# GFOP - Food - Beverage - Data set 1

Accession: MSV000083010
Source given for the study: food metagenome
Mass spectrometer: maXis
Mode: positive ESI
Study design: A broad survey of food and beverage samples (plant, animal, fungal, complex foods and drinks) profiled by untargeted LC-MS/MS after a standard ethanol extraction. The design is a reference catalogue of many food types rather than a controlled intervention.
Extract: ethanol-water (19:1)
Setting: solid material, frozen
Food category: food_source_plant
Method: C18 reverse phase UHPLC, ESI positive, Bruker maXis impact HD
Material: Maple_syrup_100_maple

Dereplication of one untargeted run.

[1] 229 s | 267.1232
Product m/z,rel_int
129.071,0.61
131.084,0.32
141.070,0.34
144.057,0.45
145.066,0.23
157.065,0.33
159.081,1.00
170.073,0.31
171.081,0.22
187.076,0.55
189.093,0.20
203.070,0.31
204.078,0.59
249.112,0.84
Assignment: Likely formula C14H18O5 ([M+H]+, ion C14H19O5+).
Fragment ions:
  m/z 129.071 C10H9+
  m/z 141.070 C11H9+
  m/z 144.057 C10H8O+•
  m/z 145.066 C10H9O+
  m/z 157.065 C11H9O+
  m/z 159.081 C11H11O+
  m/z 170.073 C12H10O+•
  m/z 171.081 C12H11O+ (loss of C2H8O4)
  m/z 187.076 C12H11O2+ (loss of C2H8O3)
  m/z 189.093 C12H13O2+ (loss of C2H6O3)
  m/z 204.078 C12H12O3+•
  m/z 249.112 C14H17O4+ (loss of H2O)

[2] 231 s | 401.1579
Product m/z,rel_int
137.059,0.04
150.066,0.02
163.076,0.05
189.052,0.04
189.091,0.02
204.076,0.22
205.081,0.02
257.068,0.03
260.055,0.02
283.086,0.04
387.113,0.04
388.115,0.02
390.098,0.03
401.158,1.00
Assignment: The ion is C20H26NaO7+.
Fragment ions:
  m/z 137.059 C6H10NaO2+
  m/z 163.076 C10H11O2+
  m/z 189.091 C12H13O2+
  m/z 204.076 C10H13NaO3+•
  m/z 257.068 C11H13O7+
  m/z 401.158 C20H26NaO7+ precursor

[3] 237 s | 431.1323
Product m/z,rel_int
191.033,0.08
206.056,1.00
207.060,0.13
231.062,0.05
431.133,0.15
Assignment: Likely formula C20H24O9 ([M+Na]+, ion C20H24NaO9+).
Chance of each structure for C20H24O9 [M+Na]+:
  COc1cc(C(=O)C(CO)Oc2c(OC)cc(CO)cc2OC)cc(OC)c1O (in silico) 14%
  other 86%
Fragment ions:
  m/z 191.033 C8H8NaO4+
  m/z 206.056 C9H11NaO4+•
  m/z 431.133 C20H24NaO9+ precursor

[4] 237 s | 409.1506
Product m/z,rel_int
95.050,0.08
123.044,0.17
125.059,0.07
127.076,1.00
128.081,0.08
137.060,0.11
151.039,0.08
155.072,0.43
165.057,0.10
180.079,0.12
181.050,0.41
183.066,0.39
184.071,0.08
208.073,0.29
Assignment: Likely formula C20H24O9 ([M+H]+, ion C20H25O9+).
Chance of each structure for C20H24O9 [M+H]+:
  COc1cc(C(=O)C(CO)Oc2c(OC)cc(CO)cc2OC)cc(OC)c1O (in silico) 11%
  other 89%
Fragment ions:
  m/z 95.050 C6H7O+
  m/z 123.044 C7H7O2+
  m/z 125.059 C7H9O2+
  m/z 127.076 C7H11O2+
  m/z 137.060 C8H9O2+
  m/z 151.039 C8H7O3+
  m/z 155.072 C8H11O3+
  m/z 180.079 C10H12O3+•
  m/z 181.050 C9H9O4+
  m/z 183.066 C9H11O4+

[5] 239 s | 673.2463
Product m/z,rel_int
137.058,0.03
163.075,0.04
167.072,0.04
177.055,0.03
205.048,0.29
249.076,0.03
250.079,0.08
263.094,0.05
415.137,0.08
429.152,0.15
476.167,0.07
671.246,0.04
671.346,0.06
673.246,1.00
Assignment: Likely formula C32H42O14 ([M+Na]+, ion C32H42NaO14+).
Chance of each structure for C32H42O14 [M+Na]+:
  COc1cc(C(O)C(CO)Oc2c(OC)cc(C(O)C(CO)Oc3c(OC)cc(CC(O)CO)cc3OC)cc2OC)ccc1O 34%
  COc1cc(C(O)C(CO)Oc2c(OC)cc(C(O)C(CO)Oc3c(OC)cc(C(C)O)cc3OC)cc2OC)cc(OC)c1O (in silico) 5%
  other 61%
Fragment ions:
  m/z 137.058 C6H10NaO2+
  m/z 177.055 C10H9O3+
  m/z 205.048 C9H10NaO4+
  m/z 249.076 C13H13O5+
  m/z 263.094 C14H15O5+
  m/z 415.137 C20H24NaO8+
  m/z 476.167 C22H29NaO10+•
  m/z 673.246 C32H42NaO14+ precursor

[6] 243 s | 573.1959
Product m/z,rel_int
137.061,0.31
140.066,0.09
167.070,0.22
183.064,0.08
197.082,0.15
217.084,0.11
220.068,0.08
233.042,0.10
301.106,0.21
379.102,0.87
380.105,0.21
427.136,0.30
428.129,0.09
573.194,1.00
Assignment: Likely formula C27H34O12 ([M+Na]+, ion C27H34NaO12+).
Fragment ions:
  m/z 137.061 C8H9O2+
  m/z 167.070 C9H11O3+
  m/z 183.064 C7H12NaO4+
  m/z 197.082 C10H13O4+
  m/z 217.084 C11H14NaO3+
  m/z 233.042 C10H10NaO5+
  m/z 301.106 C15H18NaO5+
  m/z 379.102 C16H20NaO9+
  m/z 573.194 C27H34NaO12+ precursor

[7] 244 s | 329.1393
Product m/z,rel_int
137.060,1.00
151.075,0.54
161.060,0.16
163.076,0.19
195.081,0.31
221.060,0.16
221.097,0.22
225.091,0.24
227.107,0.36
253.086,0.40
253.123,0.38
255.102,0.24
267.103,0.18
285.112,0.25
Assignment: Ion formula probably C19H21O5+.
Fragment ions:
  m/z 137.060 C8H9O2+
  m/z 151.075 C9H11O2+
  m/z 161.060 C10H9O2+
  m/z 163.076 C10H11O2+
  m/z 195.081 C14H11O+
  m/z 221.097 C16H13O+
  m/z 227.107 C15H15O2+
  m/z 253.086 C16H13O3+ (loss of C3H8O2)
  m/z 253.123 C17H17O2+ (loss of C2H4O3)
  m/z 255.102 C16H15O3+ (loss of C3H6O2)
  m/z 267.103 C17H15O3+ (loss of C2H6O2)
  m/z 285.112 C17H17O4+ (loss of C2H4O)

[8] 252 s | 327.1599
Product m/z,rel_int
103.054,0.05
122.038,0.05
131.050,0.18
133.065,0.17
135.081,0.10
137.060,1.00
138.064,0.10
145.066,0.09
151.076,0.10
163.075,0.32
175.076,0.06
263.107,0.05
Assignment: The ion is C20H23O4+.
Chance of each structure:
  Secoisolariciresinol, COc1cc(CC(CO)C(CO)Cc2ccc(O)c(OC)c2)ccc1O as [M+H-2H2O]+ 30%
  COc1ccc2c(c1)CC(C1COc3ccc(OC)cc3C1)CO2 as [M+H]+ 3%
  other 67%
Fragment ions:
  m/z 103.054 C8H7+
  m/z 131.050 C9H7O+
  m/z 133.065 C9H9O+
  m/z 135.081 C9H11O+
  m/z 137.060 C8H9O2+
  m/z 145.066 C10H9O+
  m/z 151.076 C9H11O2+
  m/z 175.076 C11H11O2+

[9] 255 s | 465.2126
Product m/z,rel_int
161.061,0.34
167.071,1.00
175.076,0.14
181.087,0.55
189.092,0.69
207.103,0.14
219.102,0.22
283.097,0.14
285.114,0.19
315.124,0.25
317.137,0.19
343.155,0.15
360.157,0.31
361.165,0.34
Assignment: Likely formula C24H32O9 ([M+H]+, ion C24H33O9+).
Fragment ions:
  m/z 161.061 C10H9O2+
  m/z 167.071 C9H11O3+
  m/z 175.076 C11H11O2+
  m/z 181.087 C10H13O3+
  m/z 189.092 C12H13O2+
  m/z 207.103 C12H15O3+
  m/z 285.114 C17H17O4+
  m/z 315.124 C18H19O5+
  m/z 343.155 C20H23O5+
  m/z 360.157 C20H24O6+•
  m/z 361.165 C20H25O6+

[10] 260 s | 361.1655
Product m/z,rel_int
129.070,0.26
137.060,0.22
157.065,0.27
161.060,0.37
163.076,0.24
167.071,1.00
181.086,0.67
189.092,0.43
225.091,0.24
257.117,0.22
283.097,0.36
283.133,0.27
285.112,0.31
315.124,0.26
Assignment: The ion is C20H25O6+.
Fragment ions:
  m/z 129.070 C10H9+
  m/z 137.060 C8H9O2+
  m/z 157.065 C11H9O+
  m/z 161.060 C10H9O2+
  m/z 163.076 C10H11O2+
  m/z 167.071 C9H11O3+
  m/z 181.086 C10H13O3+
  m/z 189.092 C12H13O2+
  m/z 283.097 C17H15O4+ (loss of C3H10O2)
  m/z 285.112 C17H17O4+ (loss of C3H8O2)
  m/z 315.124 C18H19O5+ (loss of C2H6O)

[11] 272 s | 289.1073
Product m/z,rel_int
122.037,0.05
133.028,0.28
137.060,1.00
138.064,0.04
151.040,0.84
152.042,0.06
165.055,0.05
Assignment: Likely formula C16H16O5 ([M+H]+, ion C16H17O5+). Class: Stilbenes.
Chance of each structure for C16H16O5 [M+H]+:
  1,2-bis(4-hydroxy-3-methoxyphenyl)ethanone, COc1cc(CC(=O)c2ccc(O)c(OC)c2)ccc1O 23%
  COc1ccc(C(=O)Cc2ccc(O)c(OC)c2)c(O)c1 3%
  other 74%
Fragment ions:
  m/z 133.028 C8H5O2+
  m/z 137.060 C8H9O2+
  m/z 151.040 C8H7O3+
  m/z 165.055 C9H9O3+

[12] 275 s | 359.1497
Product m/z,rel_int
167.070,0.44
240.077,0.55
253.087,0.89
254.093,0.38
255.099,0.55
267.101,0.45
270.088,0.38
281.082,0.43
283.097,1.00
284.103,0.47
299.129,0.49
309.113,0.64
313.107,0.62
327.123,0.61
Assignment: Likely formula C20H22O6 ([M+H]+, ion C20H23O6+).
Chance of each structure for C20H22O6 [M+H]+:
  COc1cc(-c2cc3cc(CCCO)cc(OC)c3o2)cc(OC)c1O 49%
  other 51%
Fragment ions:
  m/z 167.070 C9H11O3+
  m/z 253.087 C16H13O3+
  m/z 281.082 C17H13O4+ (loss of C3H10O2)
  m/z 283.097 C17H15O4+ (loss of C3H8O2)
  m/z 299.129 C18H19O4+ (loss of C2H4O2)
  m/z 309.113 C19H17O4+ (loss of CH6O2)
  m/z 327.123 C19H19O5+ (loss of CH4O)

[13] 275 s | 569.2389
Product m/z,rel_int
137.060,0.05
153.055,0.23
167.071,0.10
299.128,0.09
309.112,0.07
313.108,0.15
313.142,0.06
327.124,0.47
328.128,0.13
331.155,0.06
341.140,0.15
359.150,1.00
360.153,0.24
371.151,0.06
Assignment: The ion is C31H37O10+.
Fragment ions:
  m/z 137.060 C8H9O2+
  m/z 153.055 C8H9O3+
  m/z 167.071 C9H11O3+
  m/z 299.128 C18H19O4+
  m/z 313.108 C18H17O5+
  m/z 327.124 C19H19O5+
  m/z 331.155 C19H23O5+
  m/z 341.140 C20H21O5+
  m/z 359.150 C20H23O6+
  m/z 371.151 C21H23O6+

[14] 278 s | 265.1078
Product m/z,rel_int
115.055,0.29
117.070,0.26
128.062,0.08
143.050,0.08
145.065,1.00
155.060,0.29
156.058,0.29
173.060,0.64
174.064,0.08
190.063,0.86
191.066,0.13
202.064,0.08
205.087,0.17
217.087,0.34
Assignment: The ion is C14H17O5+.
Chance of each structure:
  COC(=O)C=CC=Cc1cc(OC)c(O)c(OC)c1 as [M+H]+ 6%
  COc1cc(C2OCC3C(O)OCC23)cc(OC)c1O as [M+H-H2O]+ 5%
  other 89%
Fragment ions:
  m/z 115.055 C9H7+
  m/z 117.070 C9H9+
  m/z 143.050 C10H7O+
  m/z 145.065 C10H9O+
  m/z 156.058 C11H8O+•
  m/z 173.060 C11H9O2+ (loss of C3H8O3)
  m/z 190.063 C11H10O3+•
  m/z 205.087 C12H13O3+ (loss of C2H4O2)
  m/z 217.087 C13H13O3+ (loss of CH4O2)

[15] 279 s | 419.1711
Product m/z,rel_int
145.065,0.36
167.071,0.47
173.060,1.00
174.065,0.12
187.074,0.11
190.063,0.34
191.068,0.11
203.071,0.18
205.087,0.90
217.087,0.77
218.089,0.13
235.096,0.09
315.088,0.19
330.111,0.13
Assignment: Formula C22H26O8, ion [M+H]+. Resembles syringaresinol (COc1cc(C2OCC3C(c4cc(OC)c(O)c(OC)c4)OCC23)cc(OC)c1O) but not peak for peak; possibly an isomer.
Fragment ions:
  m/z 145.065 C10H9O+
  m/z 167.071 C9H11O3+
  m/z 173.060 C11H9O2+
  m/z 190.063 C11H10O3+•
  m/z 203.071 C12H11O3+
  m/z 205.087 C12H13O3+
  m/z 217.087 C13H13O3+
  m/z 315.088 C17H15O6+
  m/z 330.111 C18H18O6+•

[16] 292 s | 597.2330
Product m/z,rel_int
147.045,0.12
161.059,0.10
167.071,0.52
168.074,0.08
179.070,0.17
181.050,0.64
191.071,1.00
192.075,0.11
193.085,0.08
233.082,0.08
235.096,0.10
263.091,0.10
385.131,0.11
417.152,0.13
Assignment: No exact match. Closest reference: HDPP-syringaresinol, COc1cc(C(=O)C(CO)Oc2c(OC)cc(C3OCC4C(c5cc(OC)c(O)c(OC)c5)OCC34)cc2OC)cc(OC)c1O ([M+H]+ 643.2385), shifted by -46.0055 (-CH2O2). That gives C32H36O11 ([M+H]+). The link is tentative.
Fragment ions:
  m/z 167.071 C9H11O3+
  m/z 179.070 C10H11O3+
  m/z 181.050 C9H9O4+
  m/z 191.071 C11H11O3+
  m/z 233.082 C13H13O4+
  m/z 385.131 C21H21O7+
  m/z 417.152 C29H21O3+

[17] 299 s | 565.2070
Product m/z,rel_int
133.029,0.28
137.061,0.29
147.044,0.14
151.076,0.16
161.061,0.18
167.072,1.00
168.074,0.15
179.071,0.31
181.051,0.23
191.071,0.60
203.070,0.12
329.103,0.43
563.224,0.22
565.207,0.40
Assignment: The ion is C31H33O10+.
Fragment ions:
  m/z 133.029 C8H5O2+
  m/z 137.061 C8H9O2+
  m/z 151.076 C9H11O2+
  m/z 161.061 C10H9O2+
  m/z 167.072 C9H11O3+
  m/z 179.071 C10H11O3+
  m/z 181.051 C9H9O4+
  m/z 191.071 C11H11O3+
  m/z 203.070 C12H11O3+
  m/z 329.103 C18H17O6+
  m/z 565.207 C31H33O10+ precursor

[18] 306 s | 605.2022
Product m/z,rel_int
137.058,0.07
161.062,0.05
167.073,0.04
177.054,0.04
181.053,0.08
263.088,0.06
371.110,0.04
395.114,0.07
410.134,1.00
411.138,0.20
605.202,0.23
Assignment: Likely formula C31H34O11 ([M+Na]+, ion C31H34NaO11+).
Fragment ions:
  m/z 137.058 C6H10NaO2+
  m/z 410.134 C21H23NaO7+•
  m/z 605.202 C31H34NaO11+ precursor

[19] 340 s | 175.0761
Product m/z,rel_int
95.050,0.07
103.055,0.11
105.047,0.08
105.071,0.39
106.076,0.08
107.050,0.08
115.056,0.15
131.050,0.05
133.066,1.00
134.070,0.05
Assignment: The ion is C11H11O2+.
Chance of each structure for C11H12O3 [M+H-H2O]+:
  [4-[(1S)-1-hydroxyprop-2-enyl]phenyl] acetate, C=CC(O)c1ccc(OC(C)=O)cc1 18%
  other 82%
Fragment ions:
  m/z 95.050 C6H7O+ (loss of C5H4O)
  m/z 103.055 C8H7+ (loss of C3H4O2)
  m/z 107.050 C7H7O+ (loss of C4H4O)
  m/z 131.050 C9H7O+ (loss of C2H4O)
  m/z 133.066 C9H9O+ (loss of C2H2O)

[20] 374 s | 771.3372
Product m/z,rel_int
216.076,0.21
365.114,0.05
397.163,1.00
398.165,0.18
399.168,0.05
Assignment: The ion is C42H52NaO12+.
Fragment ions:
  m/z 216.076 C11H13NaO3+•
  m/z 397.163 C21H26NaO6+

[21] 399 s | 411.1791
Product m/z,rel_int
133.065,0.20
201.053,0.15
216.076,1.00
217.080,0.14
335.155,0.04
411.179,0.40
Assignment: Likely formula C22H28O6 ([M+Na]+, ion C22H28NaO6+).
Chance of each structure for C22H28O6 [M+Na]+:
  C=CCc1cc(OC)c(OC(C)C(O)c2ccc(OC)c(OC)c2)c(OC)c1 30%
  C=CCc1cc(OC)c(OC(C)C(OC)c2ccc(O)c(OC)c2)c(OC)c1 19%
  other 51%
Fragment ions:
  m/z 133.065 C9H9O+
  m/z 201.053 C10H10NaO3+
  m/z 216.076 C11H13NaO3+•
  m/z 411.179 C22H28NaO6+ precursor

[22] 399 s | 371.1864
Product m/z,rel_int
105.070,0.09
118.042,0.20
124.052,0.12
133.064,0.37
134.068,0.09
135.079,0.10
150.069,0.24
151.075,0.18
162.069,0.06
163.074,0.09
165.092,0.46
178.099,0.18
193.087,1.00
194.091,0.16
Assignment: The ion is C22H27O5+.
Fragment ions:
  m/z 105.070 C8H9+
  m/z 118.042 C8H6O+•
  m/z 124.052 C7H8O2+•
  m/z 151.075 C9H11O2+
  m/z 165.092 C10H13O2+
  m/z 178.099 C11H14O2+•
  m/z 193.087 C11H13O3+

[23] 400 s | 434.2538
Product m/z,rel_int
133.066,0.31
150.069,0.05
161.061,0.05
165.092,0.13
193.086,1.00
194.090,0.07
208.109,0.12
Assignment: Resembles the [M+NH4]+ spectrum of 2-(4-Allyl-2,6-dimethoxyphenoxy)-1-(3,4,5-trimethoxyphenyl)-1-propanol (C=CCc1cc(OC)c(OC(C)C(O)c2cc(OC)c(OC)c(OC)c2)c(OC)c1, m/z 436.2330); the precursor differs by +CH2 -O. Ion C24H36NO6+, neutral C24H32O6. The formula is firmer than the structure.
Fragment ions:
  m/z 133.066 C9H9O+
  m/z 161.061 C10H9O2+
  m/z 165.092 C10H13O2+
  m/z 193.086 C11H13O3+
  m/z 208.109 C12H16O3+•

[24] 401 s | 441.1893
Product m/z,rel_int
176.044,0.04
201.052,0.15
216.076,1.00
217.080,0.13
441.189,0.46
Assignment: [M+Na]+ of 2-(4-Allyl-2,6-dimethoxyphenoxy)-1-(3,4,5-trimethoxyphenyl)-1-propanol (C23H30O7); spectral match. C=CCc1cc(OC)c(OC(C)C(O)c2cc(OC)c(OC)c(OC)c2)c(OC)c1.
Fragment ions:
  m/z 216.076 C11H13NaO3+•
  m/z 441.189 C23H30NaO7+ precursor

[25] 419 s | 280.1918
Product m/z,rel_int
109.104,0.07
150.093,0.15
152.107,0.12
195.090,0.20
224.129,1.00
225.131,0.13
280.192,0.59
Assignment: Likely formula C16H25NO3 ([M+H]+, ion C16H26NO3+).
Fragment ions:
  m/z 150.093 C9H12NO+
  m/z 152.107 C9H14NO+
  m/z 195.090 C10H13NO3+•
  m/z 224.129 C12H18NO3+ (loss of C4H8)
  m/z 280.192 C16H26NO3+ precursor

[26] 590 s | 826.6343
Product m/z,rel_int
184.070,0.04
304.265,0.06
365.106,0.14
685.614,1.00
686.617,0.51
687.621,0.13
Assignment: Level 3: PE 42:3 | C47H88NO8P | [M+H]+.
Fragment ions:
  m/z 304.265 C20H34NO+
  m/z 685.614 C45H81O4+
